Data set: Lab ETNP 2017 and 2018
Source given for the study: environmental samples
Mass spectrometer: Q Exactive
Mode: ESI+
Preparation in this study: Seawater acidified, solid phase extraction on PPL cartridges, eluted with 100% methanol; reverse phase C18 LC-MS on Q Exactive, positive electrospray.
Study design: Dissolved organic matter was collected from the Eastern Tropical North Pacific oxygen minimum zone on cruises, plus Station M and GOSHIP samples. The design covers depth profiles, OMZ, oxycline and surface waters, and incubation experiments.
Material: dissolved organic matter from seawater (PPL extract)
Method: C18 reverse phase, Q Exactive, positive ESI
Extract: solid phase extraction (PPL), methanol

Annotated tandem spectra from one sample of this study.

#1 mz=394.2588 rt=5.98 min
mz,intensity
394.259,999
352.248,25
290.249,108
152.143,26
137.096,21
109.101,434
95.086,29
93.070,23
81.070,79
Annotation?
Composition C22H36NO5+; not identified further. (p = 1.00).
Assigned peaks: 394.259: C22H36NO5+ precursor; 352.248: C20H34NO4+ (C2H2O lost); 290.249: C19H32NO+; 152.143: C10H18N+; 137.096: C9H13O+; 109.101: C8H13+; 95.086: C7H11+; 93.070: C7H9+; 81.070: C6H9+

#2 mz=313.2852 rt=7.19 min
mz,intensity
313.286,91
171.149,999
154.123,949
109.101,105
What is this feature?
Composition C18H37N2O2+; not identified further. (p = 0.96).
Assigned peaks: 313.286: C18H37N2O2+ precursor; 171.149: C9H19N2O+; 154.123: C9H16NO+; 109.101: C8H13+

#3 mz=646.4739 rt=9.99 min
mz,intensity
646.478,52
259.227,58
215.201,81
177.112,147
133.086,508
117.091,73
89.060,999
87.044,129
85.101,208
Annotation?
Level 3: related to the [M+NH4]+ ion of Polidocanol, CCCCCCCCCCCCOCCOCCOCCOCCOCCOCCOCCOCCOCCO, with +CH2O2 (+46.0055 Da). 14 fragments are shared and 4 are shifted. Formula C31H64O12, [M+NH4]+. The scaffold is a hypothesis.
Assigned peaks: 646.478: C31H68NO12+ precursor; 259.227: C15H31O3+; 215.201: C13H27O2+; 177.112: C8H17O4+; 133.086: C6H13O3+; 117.091: C6H13O2+; 89.060: C4H9O2+; 87.044: C4H7O2+; 85.101: C6H13+

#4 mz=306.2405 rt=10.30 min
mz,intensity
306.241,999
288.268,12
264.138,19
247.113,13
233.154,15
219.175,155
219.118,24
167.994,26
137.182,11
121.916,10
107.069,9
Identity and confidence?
Composition C17H33NNaO2+; not identified further. This ion alone may not settle the call. (p = 0.98).
Assigned peaks: 306.241: C17H33NNaO2+ precursor; 219.175: C15H23O+ (C2H10NNaO lost)

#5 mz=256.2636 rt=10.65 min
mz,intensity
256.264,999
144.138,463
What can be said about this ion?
C16H34NO+; most likely C16H33NO as [M+H]+. No structure assigned. (p = 0.93).
Possible structures for C16H33NO [M+H]+ (probability): N-octyloctanamide, CCCCCCCCNC(=O)CCCCCCC 0.17; N-(6-methylheptyl)octanamide, CCCCCCCC(=O)NCCCCCC(C)C 0.03; something else 0.80
Assigned peaks: 256.264: C16H34NO+ precursor; 144.138: C8H18NO+

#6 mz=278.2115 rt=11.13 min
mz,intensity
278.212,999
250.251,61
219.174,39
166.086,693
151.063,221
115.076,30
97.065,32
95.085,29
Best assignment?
[M+H]+ of C17H27NO2: 2-Ethylhexyl 4-(dimethylamino)benzoate, CCCCC(CC)COC(=O)c1ccc(N(C)C)cc1. (p = 0.91).
Possible structures for C17H27NO2 [M+H]+ (probability): 2-Ethylhexyl 4-(dimethylamino)benzoate, CCCCC(CC)COC(=O)c1ccc(N(C)C)cc1 0.91; something else 0.09
Assigned peaks: 278.212: C17H28NO2+ precursor; 219.174: C15H23O+ (C2H5NO lost); 166.086: C9H12NO2+ (piece *OC(=O)c1ccc(N(C)C)cc1); 151.063: C8H9NO2+•; 115.076: C6H11O2+; 97.065: C6H9O+; 95.085: C7H11+

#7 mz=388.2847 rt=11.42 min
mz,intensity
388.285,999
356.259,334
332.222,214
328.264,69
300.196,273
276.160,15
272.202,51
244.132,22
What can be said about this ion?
C24H38NO3+; most likely C24H37NO3 as [M+H]+. No structure assigned. (p = 0.87).
Assigned peaks: 388.285: C24H38NO3+ precursor; 356.259: C23H34NO2+ (CH4O lost); 332.222: C20H30NO3+ (C4H8 lost); 328.264: C22H34NO+ (C2H4O2 lost); 300.196: C19H26NO2+ (C5H12O lost); 276.160: C16H22NO3+; 272.202: C18H26NO+
